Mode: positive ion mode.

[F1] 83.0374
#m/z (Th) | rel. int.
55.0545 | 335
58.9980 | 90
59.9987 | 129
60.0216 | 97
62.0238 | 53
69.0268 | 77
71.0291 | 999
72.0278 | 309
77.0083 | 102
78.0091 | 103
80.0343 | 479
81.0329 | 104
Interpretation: No confident match or formula. Eluted at 81 s.

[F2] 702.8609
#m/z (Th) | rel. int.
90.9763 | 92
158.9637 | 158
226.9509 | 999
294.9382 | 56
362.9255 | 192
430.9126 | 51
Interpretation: Not annotated. Eluted at 82 s.

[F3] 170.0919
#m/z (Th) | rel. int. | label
96.0680 | 240 | 
97.0759 | 76 | C5H9N2+
109.0759 | 295 | C6H9N2+
125.0709 | 37 | C6H9N2O+
126.1023 | 229 | C6H12N3+
153.0659 | 19 | C7H9N2O2+
170.0921 | 999 | C7H12N3O2+ (precursor)
Interpretation: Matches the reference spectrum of 3-methylhistidine. Formula C7H11N3O2, ion [M+H]+, structure Cn1cncc1CC(N)C(=O)O. The spectrum does not separate it from 1-Methyl-L-histidine (Cn1cnc(CC(N)C(=O)O)c1). Compound class: Organic acids and derivatives > Carboxylic acids and derivatives. Eluted at 83 s.

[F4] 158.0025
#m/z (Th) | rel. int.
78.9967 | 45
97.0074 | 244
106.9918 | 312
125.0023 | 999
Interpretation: No annotation. Eluted at 84 s.

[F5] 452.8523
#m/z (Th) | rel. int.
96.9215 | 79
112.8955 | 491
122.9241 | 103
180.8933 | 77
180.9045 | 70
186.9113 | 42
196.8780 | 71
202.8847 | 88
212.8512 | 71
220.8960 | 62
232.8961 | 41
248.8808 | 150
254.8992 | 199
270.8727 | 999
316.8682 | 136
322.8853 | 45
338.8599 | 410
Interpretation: Unassigned. Eluted at 86 s.

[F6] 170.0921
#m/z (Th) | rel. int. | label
96.0680 | 161 | 
97.0758 | 54 | C5H9N2+
109.0759 | 327 | C6H9N2+
124.0061 | 87 | 
124.0867 | 914 | C6H10N3+
126.1023 | 145 | C6H12N3+
170.0921 | 999 | C7H12N3O2+ (precursor)
Interpretation: Level 2: 3-methylhistidine | C7H11N3O2 | [M+H]+ | Cn1cncc1CC(N)C(=O)O Alternative with the same formula: 1-Methyl-L-histidine (Cn1cnc(CC(N)C(=O)O)c1). Eluted at 99 s.

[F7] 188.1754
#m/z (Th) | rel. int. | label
58.0653 | 56 | C3H8N+
72.0806 | 84 | C4H10N+
84.0806 | 17 | C5H10N+
100.0755 | 66 | C5H10NO+ (*CCCN=C(C)O)
112.1117 | 30 | C7H14N+
114.0661 | 155 | 
114.0912 | 148 | C6H12NO+ (*CCCCN=C(C)O)
131.1177 | 50 | C6H15N2O+ (*NCCCCN=C(C)O)
170.1649 | 18 | C9H20N3+
171.1488 | 411 | C9H19N2O+
188.1754 | 999 | C9H22N3O+ (precursor)
Interpretation: C9H21N3O, seen as [M+H]+. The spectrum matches N8-Acetylspermidine, CC(O)=NCCCCNCCCN (MSI level 2). Eluted at 100 s.

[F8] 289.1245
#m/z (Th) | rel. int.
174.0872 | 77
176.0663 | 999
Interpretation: Unknown. Eluted at 104 s.

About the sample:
Organism: Homo sapiens
This injection: method: LC-MS/MS positive, data-dependent MS2 setting IE2; material: urine; treatment: smokers
Title: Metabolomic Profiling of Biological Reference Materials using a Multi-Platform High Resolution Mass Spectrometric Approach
